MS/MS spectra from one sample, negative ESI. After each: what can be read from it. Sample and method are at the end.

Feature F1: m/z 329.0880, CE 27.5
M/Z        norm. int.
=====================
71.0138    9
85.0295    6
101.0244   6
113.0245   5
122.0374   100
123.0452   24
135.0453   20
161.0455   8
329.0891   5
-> Ion C14H17O9-, likely [M-H]- of C14H18O9; structure open.
Peak formulas, by exact mass: 71.0138: C3H3O2-; 85.0295: C4H5O2-; 101.0244: C4H5O3-; 113.0245: C5H5O3-; 122.0374: C7H6O2-•; 123.0452: C7H7O2-; 135.0453: C8H7O2-; 161.0455: C6H9O5-; 329.0891: precursor

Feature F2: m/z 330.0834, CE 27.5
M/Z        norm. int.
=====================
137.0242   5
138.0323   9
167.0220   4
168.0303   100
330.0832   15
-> Ion C13H16NO9-, likely [M-H]- of C13H17NO9; structure open.
Peak formulas, by exact mass: 137.0242: C7H5O3-; 168.0303: C7H6NO4-; 330.0832: precursor

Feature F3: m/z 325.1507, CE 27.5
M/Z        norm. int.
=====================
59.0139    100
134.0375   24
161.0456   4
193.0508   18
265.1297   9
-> Best ion formula, uncertain: C13H25O9-.
Peak formulas, by exact mass: 59.0139: C2H3O2-; 134.0375: C8H6O2-•; 161.0456: C6H9O5-; 193.0508: C10H9O4-; 265.1297: C11H21O7-

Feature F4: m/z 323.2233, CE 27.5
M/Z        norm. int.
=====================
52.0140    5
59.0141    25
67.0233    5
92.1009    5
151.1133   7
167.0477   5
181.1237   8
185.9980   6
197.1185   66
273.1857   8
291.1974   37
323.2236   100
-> Ion C19H31O4-, likely [M-H]- of C19H32O4; structure open.
Peak formulas, by exact mass: 59.0141: C2H3O2-; 151.1133: C10H15O-; 181.1237: C11H17O2-; 197.1185: C11H17O3-; 273.1857: C18H25O2-; 291.1974: C18H27O3-; 323.2236: precursor

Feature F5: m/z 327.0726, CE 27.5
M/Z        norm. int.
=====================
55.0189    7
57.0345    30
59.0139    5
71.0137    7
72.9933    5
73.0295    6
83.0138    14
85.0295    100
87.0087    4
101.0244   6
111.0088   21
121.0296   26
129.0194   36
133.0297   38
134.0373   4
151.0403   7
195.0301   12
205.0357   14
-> Ion C14H15O9-, likely [M-H]- of C14H16O9; structure open.
Peak formulas, by exact mass: 55.0189: C3H3O-; 57.0345: C3H5O-; 59.0139: C2H3O2-; 71.0137: C3H3O2-; 72.9933: C2HO3-; 73.0295: C3H5O2-; 83.0138: C4H3O2-; 85.0295: C4H5O2-; 87.0087: C3H3O3-; 101.0244: C4H5O3-; 111.0088: C5H3O3-; 121.0296: C7H5O2-; 129.0194: C5H5O4-; 133.0297: C8H5O2-; 151.0403: C8H7O3-; 195.0301: C9H7O5-; 205.0357: C7H9O7-

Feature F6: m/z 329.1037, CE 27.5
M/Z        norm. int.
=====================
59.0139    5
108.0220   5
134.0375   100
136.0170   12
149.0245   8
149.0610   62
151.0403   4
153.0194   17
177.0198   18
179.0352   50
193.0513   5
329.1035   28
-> The ion is C18H17O6-.
Peak formulas, by exact mass: 59.0139: C2H3O2-; 134.0375: C8H6O2-•; 136.0170: C7H4O3-•; 149.0245: C8H5O3-; 149.0610: C9H9O2-; 151.0403: C8H7O3-; 153.0194: C7H5O4-; 177.0198: C9H5O4-; 179.0352: C9H7O4-; 193.0513: C10H9O4-; 329.1035: precursor

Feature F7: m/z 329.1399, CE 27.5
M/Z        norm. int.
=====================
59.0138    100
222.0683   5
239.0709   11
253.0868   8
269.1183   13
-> Best ion formula, uncertain: C19H21O5-.
Peak formulas, by exact mass: 59.0138: C2H3O2-; 239.0709: C15H11O3-; 253.0868: C16H13O3-; 269.1183: C17H17O3-

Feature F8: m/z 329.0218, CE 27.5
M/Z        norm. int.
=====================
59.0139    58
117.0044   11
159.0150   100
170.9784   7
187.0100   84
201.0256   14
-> No annotation.

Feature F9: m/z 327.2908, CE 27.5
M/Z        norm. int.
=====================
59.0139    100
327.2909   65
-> The ion is C20H39O3-.
Peak formulas, by exact mass: 59.0139: C2H3O2-; 327.2909: precursor

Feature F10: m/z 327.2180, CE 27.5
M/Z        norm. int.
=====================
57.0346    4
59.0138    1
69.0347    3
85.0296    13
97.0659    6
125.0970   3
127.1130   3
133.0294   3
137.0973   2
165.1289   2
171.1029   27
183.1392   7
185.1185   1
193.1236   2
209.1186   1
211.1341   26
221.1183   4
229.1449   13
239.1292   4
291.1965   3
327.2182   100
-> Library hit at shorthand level: FA 18:2;O3 | C18H32O5 | [M-H]-. The places of the oxygens and of any double bond are not determined. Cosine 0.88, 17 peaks.
Peak formulas, by exact mass: 85.0296: C4H5O2-; 97.0659: C6H9O-; 125.0970: C8H13O-; 127.1130: C8H15O-; 137.0973: C9H13O-; 165.1289: C11H17O-; 171.1029: C9H15O3-; 183.1392: C11H19O2-; 185.1185: C10H17O3-; 193.1236: C12H17O2-; 209.1186: C12H17O3-; 211.1341: C12H19O3-; 229.1449: C12H21O4-; 239.1292: C13H19O4-; 291.1965: C18H27O3-; 327.2182: precursor

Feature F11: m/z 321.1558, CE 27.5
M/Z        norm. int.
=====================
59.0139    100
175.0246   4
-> Ion C14H25O8-, likely [M-H]- of C14H26O8; structure open.
Peak formulas, by exact mass: 59.0139: C2H3O2-; 175.0246: C6H7O6-

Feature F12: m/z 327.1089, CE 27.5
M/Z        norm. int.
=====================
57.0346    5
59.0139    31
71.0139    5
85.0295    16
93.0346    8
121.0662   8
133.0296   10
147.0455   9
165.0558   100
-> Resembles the [M-H]- spectrum of 2-(hydroxymethyl)-6-(3-hydroxy-5-methylphenoxy)oxane-3,4,5-triol (Cc1cc(O)cc(OC2OC(CO)C(O)C(O)C2O)c1, m/z 285.0980); the precursor differs by +C2H2O. (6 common, 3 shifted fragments) That gives C15H20O8 ([M-H]-). The scaffold is a hypothesis. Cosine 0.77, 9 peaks.
Peak formulas, by exact mass: 57.0346: C3H5O-; 59.0139: C2H3O2-; 71.0139: C3H3O2-; 85.0295: C4H5O2-; 121.0662: C8H9O-; 165.0558: C9H9O3-

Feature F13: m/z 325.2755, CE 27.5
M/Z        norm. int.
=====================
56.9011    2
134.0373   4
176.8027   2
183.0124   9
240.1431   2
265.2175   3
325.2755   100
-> Unknown.

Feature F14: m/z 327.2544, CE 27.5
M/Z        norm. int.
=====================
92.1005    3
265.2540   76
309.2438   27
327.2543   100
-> Ion C19H35O4-, likely [M-H]- of C19H36O4; structure open. Likely class: Fatty Acyls.
Peak formulas, by exact mass: 265.2540: C18H33O-; 309.2438: C19H33O3-; 327.2543: precursor
Possible structures for C19H36O4 [M-H]- (probability): Nonadecandioic acid, O=C(O)CCCCCCCCCCCCCCCCCC(=O)O, p=0.46; other, p=0.54

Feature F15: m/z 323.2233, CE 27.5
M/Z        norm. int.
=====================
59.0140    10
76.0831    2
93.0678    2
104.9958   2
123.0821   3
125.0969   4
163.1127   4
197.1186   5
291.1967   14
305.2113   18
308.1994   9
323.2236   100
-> Ion C19H31O4-, likely [M-H]- of C19H32O4; structure open.
Peak formulas, by exact mass: 59.0140: C2H3O2-; 123.0821: C8H11O-; 125.0969: C8H13O-; 163.1127: C11H15O-; 197.1186: C11H17O3-; 291.1967: C18H27O3-; 305.2113: C19H29O3-; 308.1994: C18H28O4-•; 323.2236: precursor

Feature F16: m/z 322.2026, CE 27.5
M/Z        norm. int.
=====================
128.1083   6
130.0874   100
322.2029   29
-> Ion C18H28NO4-, likely [M-H]- of C18H29NO4; structure open.
Peak formulas, by exact mass: 128.1083: C7H14NO-; 130.0874: C6H12NO2-; 322.2029: precursor
Possible structures for C18H29NO4 [M-H]- (probability): JA-L-Ile, CCC=CCC1C(=O)CCC1CC(=O)NC(C(=O)O)C(C)CC, p=0.30; CCC=CCC1C(=O)CCC1CC(=O)NC(CC(C)C)C(=O)O, p=0.13; other, p=0.57

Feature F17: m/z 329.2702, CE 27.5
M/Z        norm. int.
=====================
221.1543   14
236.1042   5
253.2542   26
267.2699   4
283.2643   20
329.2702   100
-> The ion is C19H37O4-.
Peak formulas, by exact mass: 253.2542: C17H33O-; 267.2699: C18H35O-; 283.2643: C18H35O2-; 329.2702: precursor

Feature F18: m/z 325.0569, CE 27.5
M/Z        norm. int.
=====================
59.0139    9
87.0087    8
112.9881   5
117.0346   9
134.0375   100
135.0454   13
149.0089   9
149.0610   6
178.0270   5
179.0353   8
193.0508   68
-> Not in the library, but it fragments like feruloyl malate (COc1cc(C=CC(=O)OC(CC(=O)O)C(=O)O)ccc1O) offset by +15.9949 = +O. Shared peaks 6, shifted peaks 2. So [M-H]- of C14H14O9. Likely change: an extra oxygen (hydroxylated or oxidized form). The scaffold is a hypothesis. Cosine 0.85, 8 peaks.
Peak formulas, by exact mass: 87.0087: C3H3O3-; 117.0346: C8H5O-; 134.0375: C8H6O2-•; 149.0089: C4H5O6-; 149.0610: C9H9O2-; 193.0508: C10H9O4-

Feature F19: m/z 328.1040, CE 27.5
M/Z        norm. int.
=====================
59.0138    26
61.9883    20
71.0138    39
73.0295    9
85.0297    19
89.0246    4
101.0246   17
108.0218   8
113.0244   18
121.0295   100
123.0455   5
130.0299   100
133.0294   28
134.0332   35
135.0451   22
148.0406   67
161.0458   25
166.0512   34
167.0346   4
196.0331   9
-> The ion is C14H18NO8-.
Peak formulas, by exact mass: 59.0138: C2H3O2-; 71.0138: C3H3O2-; 73.0295: C3H5O2-; 85.0297: C4H5O2-; 89.0246: C3H5O3-; 101.0246: C4H5O3-; 113.0244: C5H5O3-; 121.0295: C7H5O2-; 123.0455: C7H7O2-; 133.0294: C8H5O2-; 135.0451: C8H7O2-; 148.0406: C8H6NO2-; 161.0458: C6H9O5-; 166.0512: C8H8NO3-; 167.0346: C8H7O4-

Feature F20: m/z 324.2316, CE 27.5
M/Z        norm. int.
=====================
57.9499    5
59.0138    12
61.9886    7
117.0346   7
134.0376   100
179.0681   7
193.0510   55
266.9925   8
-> No confident match or formula.

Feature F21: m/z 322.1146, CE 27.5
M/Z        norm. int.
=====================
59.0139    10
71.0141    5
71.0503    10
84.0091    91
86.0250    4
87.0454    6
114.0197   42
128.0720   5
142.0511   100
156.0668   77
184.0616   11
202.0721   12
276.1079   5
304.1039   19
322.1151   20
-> The ion is C12H20NO9-.
Peak formulas, by exact mass: 59.0139: C2H3O2-; 71.0141: C3H3O2-; 71.0503: C4H7O-; 84.0091: C3H2NO2-; 86.0250: C3H4NO2-; 87.0454: C4H7O2-; 114.0197: C4H4NO3-; 128.0720: C6H10NO2-; 142.0511: C6H8NO3-; 156.0668: C7H10NO3-; 184.0616: C8H10NO4-; 202.0721: C8H12NO5-; 276.1079: C11H18NO7-; 304.1039: C12H18NO8-; 322.1151: precursor

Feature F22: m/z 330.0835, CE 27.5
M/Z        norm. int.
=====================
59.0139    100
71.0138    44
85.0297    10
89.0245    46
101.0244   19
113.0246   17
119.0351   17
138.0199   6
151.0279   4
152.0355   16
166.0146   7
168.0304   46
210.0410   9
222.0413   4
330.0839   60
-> Ion C13H16NO9-, likely [M-H]- of C13H17NO9; structure open.
Peak formulas, by exact mass: 59.0139: C2H3O2-; 71.0138: C3H3O2-; 85.0297: C4H5O2-; 89.0245: C3H5O3-; 101.0244: C4H5O3-; 113.0246: C5H5O3-; 119.0351: C4H7O4-; 138.0199: C6H4NO3-; 152.0355: C7H6NO3-; 166.0146: C7H4NO4-; 168.0304: C7H6NO4-; 210.0410: C9H8NO5-; 222.0413: C10H8NO5-; 330.0839: precursor
Possible structures for C13H17NO9 [M-H]- (probability): O=[N+]([O-])c1ccc(O)c(COC2OC(CO)C(O)C(O)C2O)c1 (in silico), p=0.15; other, p=0.85

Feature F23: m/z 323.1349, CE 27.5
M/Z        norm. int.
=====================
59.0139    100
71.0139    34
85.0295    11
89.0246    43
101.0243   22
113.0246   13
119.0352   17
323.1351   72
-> Ion C13H23O9-, likely [M-H]- of C13H24O9; structure open.
Peak formulas, by exact mass: 59.0139: C2H3O2-; 71.0139: C3H3O2-; 85.0295: C4H5O2-; 89.0246: C3H5O3-; 101.0243: C4H5O3-; 113.0246: C5H5O3-; 119.0352: C4H7O4-; 323.1351: precursor

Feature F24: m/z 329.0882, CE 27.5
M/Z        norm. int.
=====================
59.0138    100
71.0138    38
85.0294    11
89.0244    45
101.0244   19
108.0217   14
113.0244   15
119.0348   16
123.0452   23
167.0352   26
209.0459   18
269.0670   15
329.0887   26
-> The ion is C14H17O9-.
Peak formulas, by exact mass: 59.0138: C2H3O2-; 71.0138: C3H3O2-; 85.0294: C4H5O2-; 89.0244: C3H5O3-; 101.0244: C4H5O3-; 108.0217: C6H4O2-•; 113.0244: C5H5O3-; 119.0348: C4H7O4-; 123.0452: C7H7O2-; 167.0352: C8H7O4-; 209.0459: C10H9O5-; 269.0670: C12H13O7-; 329.0887: precursor

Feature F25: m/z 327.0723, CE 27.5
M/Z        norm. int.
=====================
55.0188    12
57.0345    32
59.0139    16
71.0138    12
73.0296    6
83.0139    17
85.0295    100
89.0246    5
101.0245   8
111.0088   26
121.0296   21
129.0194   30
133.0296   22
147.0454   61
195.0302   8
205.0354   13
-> Ion C14H15O9-, likely [M-H]- of C14H16O9; structure open.
Peak formulas, by exact mass: 55.0188: C3H3O-; 57.0345: C3H5O-; 59.0139: C2H3O2-; 71.0138: C3H3O2-; 73.0296: C3H5O2-; 83.0139: C4H3O2-; 85.0295: C4H5O2-; 89.0246: C3H5O3-; 101.0245: C4H5O3-; 111.0088: C5H3O3-; 121.0296: C7H5O2-; 129.0194: C5H5O4-; 133.0296: C8H5O2-; 147.0454: C9H7O2-; 195.0302: C9H7O5-; 205.0354: C7H9O7-

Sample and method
Source given for the study: Cercis glabra
MS platform: Q Exactive
Study: Reference metabolome of Cercis glabra, several tissues, redundant spectra removed
